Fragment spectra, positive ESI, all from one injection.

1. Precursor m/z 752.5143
top | 735.486 [C38H71O13+ (NH3 lost)], 752.512 [C38H74NO13+ (precursor)]
high | 277.216 [C18H29O2+]
mid | 133.086 [C6H13O3+], 177.112 [C8H17O4+], 233.190 [C16H25O+], 321.243 [C20H33O3+], 623.362 [C30H55O13+]
low | 89.061, 221.138 [C10H21O5+]
What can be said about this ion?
C38H74NO13+; most likely C38H70O13 as [M+NH4]+. No structure assigned. Estimated probability 0.96. Observed at 57 s.
Possible structures for C38H70O13 [M+NH4]+ (probability): CC(C)(C)CC(C)(C)c1ccc(OCCOCCOCCOCCOCCOCCOCCOCCOCCOCCOCCOCCO)cc1, p=0.48 | CCCCCCCCc1ccc(OCCOCCOCCOCCOCCOCCOCCOCCOCCOCCOCCOCCO)cc1, p=0.07 | something else, p=0.45

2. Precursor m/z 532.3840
top | 403.233 [C20H35O8+], 515.357 [C28H51O8+ (NH3 lost)], 532.383 [C28H54NO8+ (precursor)]
high | 133.086, 233.190 [C16H25O+], 277.217 [C18H29O2+]
mid | 121.065 [C8H9O+], 165.091 [C10H13O2+], 177.112, 321.243
Identity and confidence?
C28H54NO8+; most likely C28H50O8 as [M+NH4]+. No structure assigned. Class: Benzene and substituted derivatives. Estimated probability 0.98. Observed at 65 s.
Possible structures for C28H50O8 [M+NH4]+ (probability): CC(C)(C)CC(C)(C)c1ccc(OCCOCCOCCOCCOCCOCCOCCO)cc1, p=0.56 | CCCCCC(C)(C)c1ccc(OCCOCCOCCOCCOCCOCCOCCO)cc1, p=0.03 | something else, p=0.41

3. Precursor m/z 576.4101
top | 277.216 [C18H29O2+], 447.258 [C22H39O9+], 559.381 [C30H55O9+ (NH3 lost)], 576.408 [C30H58NO9+ (precursor)]
high | 133.086 [C6H13O3+], 177.113 [C8H17O4+], 233.190 [C16H25O+]
mid | 89.061, 165.091 [C10H13O2+], 321.243
Best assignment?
C30H58NO9+; most likely C30H54O9 as [M+NH4]+. No structure assigned. Class: Benzene and substituted derivatives. Estimated probability 1.00. Observed at 66 s.
Possible structures for C30H54O9 [M+NH4]+ (probability): Anapoe-X-114, CC(C)(C)CC(C)(C)c1ccc(OCCOCCOCCOCCOCCOCCOCCOCCO)cc1, p=0.49 | something else, p=0.51

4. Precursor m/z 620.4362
top | 277.216 [C18H29O2+], 603.408 [C32H59O10+ (NH3 lost)], 620.434 [C32H62NO10+ (precursor)]
high | 133.086 [C6H13O3+], 177.112 [C8H17O4+], 233.190 [C16H25O+], 491.284 [C24H43O10+]
mid | 89.061, 165.091 [C10H13O2+], 321.243 [C20H33O3+]
What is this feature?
C32H62NO10+; most likely C32H58O10 as [M+NH4]+. No structure assigned. Class: Benzene and substituted derivatives. Estimated probability 0.94. Observed at 66 s.
Possible structures for C32H58O10 [M+NH4]+ (probability): Igepal CA, CC(C)(C)CC(C)(C)c1ccc(OCCOCCOCCOCCOCCOCCOCCOCCOCCO)cc1, p=0.58 | CCCCCCCCc1ccc(OCCOCCOCCOCCOCCOCCOCCOCCOCCO)cc1, p=0.13 | something else, p=0.29

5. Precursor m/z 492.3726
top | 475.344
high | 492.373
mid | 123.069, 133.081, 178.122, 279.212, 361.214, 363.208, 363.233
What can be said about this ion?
No annotation. Observed at 68 s.

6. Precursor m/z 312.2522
top | 183.102 [C10H15O3+]
high | 121.065 [C8H9O+], 312.255 [C18H34NO3+ (precursor)]
mid | 57.072, 89.060, 165.091 [C10H13O2+]
Best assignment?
Ion formula C18H34NO3+; adduct and structure open. Estimated probability 0.98. Observed at 72 s.

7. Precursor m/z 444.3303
top | 315.180 [C16H27O6+], 427.306 [C24H43O6+ (NH3 lost)], 444.332 [C24H46NO6+ (precursor)]
high | 121.065 [C8H9O+], 133.086, 165.091 [C10H13O2+], 233.191 [C16H25O+], 277.217
mid | 89.061, 209.118 [C12H17O3+]
Identity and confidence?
C24H46NO6+; most likely C24H42O6 as [M+NH4]+. No structure assigned. Class: Benzene and substituted derivatives. Estimated probability 0.97. Observed at 73 s.
Possible structures for C24H42O6 [M+NH4]+ (probability): CC(C)(C)CC(C)(C)c1ccc(OCCOCCOCCOCCOCCO)cc1, p=0.53 | CCCCCC(C)(C)c1ccc(OCCOCCOCCOCCOCCO)cc1, p=0.05 | something else, p=0.42

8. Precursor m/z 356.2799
top | 227.129 [C12H19O4+]
high | 121.065 [C8H9O+], 165.091 [C10H13O2+], 356.281 [C20H38NO4+ (precursor)]
mid | 57.073, 89.060, 133.085, 339.252 [C20H35O4+ (NH3 lost)]
What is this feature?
C20H38NO4+; most likely C20H34O4 as [M+NH4]+. No structure assigned. Class: Benzene and substituted derivatives. Estimated probability 0.98. Observed at 77 s.
Possible structures for C20H34O4 [M+NH4]+ (probability): CC(C)(C)CC(C)(C)c1ccc(OCCOCCOCCO)cc1, p=0.62 | CCCCCC(C)(C)c1ccc(OCCOCCOCCO)cc1, p=0.06 | something else, p=0.32

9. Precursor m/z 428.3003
top | 428.302 [C23H42NO6+ (precursor)]
high | 271.154 [C14H23O5+]
mid | 121.064 [C8H9O+], 165.091 [C10H13O2+], 299.150 [C15H23O6+], 383.279 [C22H39O5+ (CH3NO lost)]
low | 73.031, 209.119, 277.215 [C18H29O2+], 411.277 [C23H39O6+ (NH3 lost)]
What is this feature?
C23H42NO6+; most likely C23H38O6 as [M+NH4]+. No structure assigned. Class: Benzene and substituted derivatives. Estimated probability 0.91. Observed at 82 s.
Possible structures for C23H38O6 [M+NH4]+ (probability): CC(C)(C)CC(C)(C)c1ccc(OCCOCCOCCOCCOC=O)cc1 (in silico), p=0.19 | something else, p=0.81

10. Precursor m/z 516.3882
top | 516.387 [C28H54NO7+ (precursor)]
high | 499.365 [C28H51O7+ (NH3 lost)]
mid | 359.206 [C18H31O7+]
low | 133.087, 165.093, 209.117 [C12H17O3+], 261.219, 277.211, 305.248, 471.329
What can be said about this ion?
C28H54NO7+; most likely C28H50O7 as [M+NH4]+. No structure assigned. Class: Benzene and substituted derivatives. Estimated probability 0.94. Observed at 93 s.
Possible structures for C28H50O7 [M+NH4]+ (probability): CCCCCCCCCCc1ccc(OCCOCCOCCOCCOCCOCCO)cc1, p=0.08 | CCCCCCCC(C)(C)c1ccc(OCCOCCOCCOCCOCCOCCO)cc1 (in silico), p=0.03 | something else, p=0.89

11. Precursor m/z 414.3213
top | 414.320 [C23H44NO5+ (precursor)]
high | 285.170 [C15H25O5+], 397.294 [C23H41O5+ (NH3 lost)]
mid | 121.065 [C8H9O+], 165.092 [C10H13O2+], 209.116, 233.194, 271.153 [C14H23O5+]
low | 319.226 [C20H31O3+ (C3H13NO2 lost)], 341.233 [C19H33O5+ (C4H11N lost)]
What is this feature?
C23H44NO5+; most likely C23H40O5 as [M+NH4]+. No structure assigned. Class: Benzene and substituted derivatives. Estimated probability 0.94. Observed at 97 s.
Possible structures for C23H40O5 [M+NH4]+ (probability): COCCOCCOCCOCCOc1ccc(C(C)(C)CC(C)(C)C)cc1 (in silico), p=0.19 | nonoxynol 4, CCCCCCCCCc1ccc(OCCOCCOCCOCCO)cc1, p=0.04 | something else, p=0.77

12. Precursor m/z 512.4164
top | 512.414 [C26H58NO8+ (precursor)]
high | 327.200 [C14H31O8+]
mid | 133.087 [C6H13O3+], 495.383
low | 89.059 [C4H9O2+], 102.125, 177.115, 221.143, 283.180
What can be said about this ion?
C26H58NO8+; most likely C26H54O8 as [M+NH4]+. No structure assigned. Class: Organooxygen compounds. Estimated probability 0.97. Observed at 97 s.
Possible structures for C26H54O8 [M+NH4]+ (probability): Dodecylheptaglycol, CCCCCCCCCCCCOCCOCCOCCOCCOCCOCCOCCO, p=0.17 | CCCCCCCCCCC(C)OCCOCCOCCOCCOCCOCCOCCO (in silico), p=0.07 | CCCCCCCC(CCCC)OCCOCCOCCOCCOCCOCCOCCO, p=0.06 | something else, p=0.70

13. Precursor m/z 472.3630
top | 455.338 [C26H47O6+ (NH3 lost)], 472.365 [C26H50NO6+ (precursor)]
high | 315.179 [C16H27O6+]
mid | 165.092 [C10H13O2+], 343.213 [C18H31O6+], 371.243 [C20H35O6+], 399.271
low | 121.065 [C8H9O+], 133.088, 209.118 [C12H17O3+]
Annotation?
C26H50NO6+; most likely C26H46O6 as [M+NH4]+. No structure assigned. Class: Benzene and substituted derivatives. Estimated probability 0.94. Observed at 100 s.

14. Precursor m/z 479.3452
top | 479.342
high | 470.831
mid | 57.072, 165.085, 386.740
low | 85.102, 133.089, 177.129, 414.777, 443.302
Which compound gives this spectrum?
Not annotated. Observed at 100 s.

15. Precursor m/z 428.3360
top | 271.155 [C14H23O5+], 411.314 [C24H43O5+ (NH3 lost)], 428.335 [C24H46NO5+ (precursor)]
mid | 89.060, 121.064, 165.090, 299.145, 299.184 [C16H27O5+], 327.217 [C18H31O5+], 355.238
Best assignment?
C24H46NO5+; most likely C24H42O5 as [M+NH4]+. No structure assigned. Estimated probability 0.97. Observed at 102 s.

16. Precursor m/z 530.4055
top | 513.377 [C29H53O7+ (NH3 lost)], 530.404 [C29H56NO7+ (precursor)]
mid | 133.085, 319.262, 359.206 [C18H31O7+], 401.251 [C21H37O7+]
low | 121.065 [C8H9O+], 165.091 [C10H13O2+], 177.110, 207.139 [C13H19O2+]
What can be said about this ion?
C29H56NO7+; most likely C29H52O7 as [M+NH4]+. No structure assigned. Class: Benzene and substituted derivatives. Estimated probability 0.98. Observed at 113 s.

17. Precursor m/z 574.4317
top | 574.431 [C31H60NO8+ (precursor)]
high | 557.404 [C31H57O8+ (NH3 lost)]
mid | 133.086, 319.263, 403.234 [C20H35O8+], 445.278 [C23H41O8+]
low | 89.060, 177.111, 275.237 [C19H31O+], 363.290
What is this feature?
C31H60NO8+; most likely C31H56O8 as [M+NH4]+. No structure assigned. Class: Benzene and substituted derivatives. Estimated probability 0.99. Observed at 113 s.

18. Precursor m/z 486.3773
top | 469.355 [C27H49O6+ (NH3 lost)], 486.379 [C27H52NO6+ (precursor)]
high | 315.178, 357.228 [C19H33O6+]
mid | 121.065 [C8H9O+]
low | 133.087, 207.138 [C13H19O2+], 209.117 [C12H17O3+], 319.266, 371.245 [C20H35O6+]
What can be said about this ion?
C27H52NO6+; most likely C27H48O6 as [M+NH4]+. No structure assigned. Class: Benzene and substituted derivatives. Estimated probability 0.99. Observed at 118 s.
Possible structures for C27H48O6 [M+NH4]+ (probability): CC(C)c1cc(C(C)(C)CC(C)(C)C)ccc1OCCOCCOCCOCCOCCO (in silico), p=0.11 | something else, p=0.89

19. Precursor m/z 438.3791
top | 239.149 [C10H23O6+], 438.379 [C23H52NO6+ (precursor)]
high | 421.353 [C23H49O6+ (NH3 lost)]
mid | 133.083, 177.110
low | 89.059, 266.278, 284.286, 421.277
What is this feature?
C23H52NO6+; most likely C23H48O6 as [M+NH4]+. No structure assigned. Class: Organooxygen compounds. Estimated probability 0.96. Observed at 123 s.
Possible structures for C23H48O6 [M+NH4]+ (probability): 2-[2-[2-[2-(2-tridecoxyethoxy)ethoxy]ethoxy]ethoxy]ethanol, CCCCCCCCCCCCCOCCOCCOCCOCCOCCO, p=0.20 | CCCCCCCCCCCC(C)OCCOCCOCCOCCOCCO (in silico), p=0.08 | CC(C)CC(C)CCCC(C)CCOCCOCCOCCOCCOCCO, p=0.03 | something else, p=0.69

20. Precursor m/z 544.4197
top | 527.394 [C30H55O7+ (NH3 lost)], 544.420 [C30H58NO7+ (precursor)]
high | 359.206 [C18H31O7+]
mid | 333.280, 415.269 [C22H39O7+], 471.335 [C26H47O7+ (C4H11N lost)]
low | 133.085, 165.091 [C10H13O2+], 177.113, 289.253 [C20H33O+]
What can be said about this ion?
C30H58NO7+; most likely C30H54O7 as [M+NH4]+. No structure assigned. Class: Benzene and substituted derivatives. Estimated probability 0.94. Observed at 125 s.
Possible structures for C30H54O7 [M+NH4]+ (probability): CC(C)(C)CC(C)(C)c1ccc(OCCOCCOCCOCCOCCOCCO)c(C(C)(C)C)c1 (in silico), p=0.11 | something else, p=0.89

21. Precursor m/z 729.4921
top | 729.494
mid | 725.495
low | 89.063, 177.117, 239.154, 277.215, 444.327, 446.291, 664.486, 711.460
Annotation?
No confident match or formula. Observed at 129 s.

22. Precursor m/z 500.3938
top | 371.243 [C20H35O6+], 500.396 [C28H54NO6+ (precursor)]
high | 315.181 [C16H27O6+], 483.369 [C28H51O6+ (NH3 lost)]
mid | 121.065 [C8H9O+], 133.086, 165.091 [C10H13O2+], 221.152 [C14H21O2+], 427.306 [C24H43O6+ (C4H11N lost)]
low | 89.061
Best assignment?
C28H54NO6+; most likely C28H50O6 as [M+NH4]+. No structure assigned. Class: Benzene and substituted derivatives. Estimated probability 1.00. Observed at 135 s.

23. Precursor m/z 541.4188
top | 327.195, 328.201 [C16H28N2O5+•]
high | 59.067, 133.088, 177.112, 327.212
mid | 459.194, 481.294
Identity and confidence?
Ion formula C30H57N2O6+; adduct and structure open. Another ion of the same compound would help confirm this. Estimated probability 0.95. Observed at 138 s.

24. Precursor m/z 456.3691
top | 271.154 [C14H23O5+], 327.216 [C18H31O5+], 456.367 [C26H50NO5+ (precursor)]
high | 383.279 [C22H39O5+ (C4H11N lost)], 439.341 [C26H47O5+ (NH3 lost)]
mid | 121.065 [C8H9O+], 133.085, 165.090 [C10H13O2+], 209.116 [C12H17O3+]
low | 177.117
Which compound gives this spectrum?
C26H50NO5+; most likely C26H46O5 as [M+NH4]+. No structure assigned. Class: Benzene and substituted derivatives. Estimated probability 0.98. Observed at 143 s.

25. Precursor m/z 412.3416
top | 227.127 [C12H19O4+], 412.341 [C24H46NO4+ (precursor)]
high | 283.189 [C16H27O4+]
mid | 121.065 [C8H9O+], 133.085, 165.089, 339.253 [C20H35O4+ (C4H11N lost)], 395.312
What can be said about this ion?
Ion formula C24H46NO4+; adduct and structure open. Estimated probability 1.00. Observed at 146 s.

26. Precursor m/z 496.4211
top | 496.422 [C26H58NO7+ (precursor)]
high | 283.174 [C12H27O7+]
mid | 89.060, 133.086, 177.113, 479.384, 479.414
Identity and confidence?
C26H58NO7+; most likely C26H54O7 as [M+NH4]+. No structure assigned. Class: Organooxygen compounds. Estimated probability 0.93. Observed at 146 s.
Possible structures for C26H54O7 [M+NH4]+ (probability): 3,6,9,12,15,18-Hexaoxadotriacontan-1-ol, CCCCCCCCCCCCCCOCCOCCOCCOCCOCCOCCO, p=0.30 | CCCCCCCCCCCCC(C)OCCOCCOCCOCCOCCOCCO (in silico), p=0.07 | something else, p=0.63

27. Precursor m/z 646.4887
top | 646.488 [C35H68NO9+ (precursor)]
mid | 517.336 [C27H49O9+], 559.382 [C30H55O9+ (C5H13N lost)], 629.461 [C35H65O9+ (NH3 lost)]
low | 133.086, 177.112, 235.171 [C15H23O2+], 347.295 [C23H39O2+], 447.262 [C22H39O9+], 573.406
What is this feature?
C35H68NO9+; most likely C35H64O9 as [M+NH4]+. No structure assigned. Class: Benzene and substituted derivatives. Estimated probability 0.99. Observed at 149 s.

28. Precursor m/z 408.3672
top | 195.124 [C8H19O5+], 391.341 [C22H47O5+ (NH3 lost)], 408.372 [C22H50NO5+ (precursor)]
mid | 149.028, 177.116
low | 89.067
Which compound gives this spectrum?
C22H50NO5+; most likely C22H46O5 as [M+NH4]+. No structure assigned. Class: Organooxygen compounds. Estimated probability 0.95. Observed at 154 s.
Possible structures for C22H46O5 [M+NH4]+ (probability): 2-[2-[2-(2-tetradecoxyethoxy)ethoxy]ethoxy]ethanol, CCCCCCCCCCCCCCOCCOCCOCCOCCO, p=0.50 | something else, p=0.50

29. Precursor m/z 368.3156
top | 183.102 [C10H15O3+], 368.317 [C22H42NO3+ (precursor)]
mid | 121.065 [C8H9O+], 165.092, 239.165 [C14H23O3+], 295.230
low | 57.072, 89.062
Annotation?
C22H42NO3+; most likely C22H38O3 as [M+NH4]+. No structure assigned. Estimated probability 0.91. Observed at 156 s.

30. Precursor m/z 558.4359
top | 558.436 [C31H60NO7+ (precursor)]
high | 541.411 [C31H57O7+ (NH3 lost)]
mid | 359.208 [C18H31O7+], 429.283 [C23H41O7+], 471.332 [C26H47O7+ (C5H13N lost)], 485.342
low | 121.065 [C8H9O+], 133.088, 177.109, 415.272 [C22H39O7+]
Best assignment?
C31H60NO7+; most likely C31H56O7 as [M+NH4]+. No structure assigned. Class: Benzene and substituted derivatives. Estimated probability 0.97. Observed at 156 s.

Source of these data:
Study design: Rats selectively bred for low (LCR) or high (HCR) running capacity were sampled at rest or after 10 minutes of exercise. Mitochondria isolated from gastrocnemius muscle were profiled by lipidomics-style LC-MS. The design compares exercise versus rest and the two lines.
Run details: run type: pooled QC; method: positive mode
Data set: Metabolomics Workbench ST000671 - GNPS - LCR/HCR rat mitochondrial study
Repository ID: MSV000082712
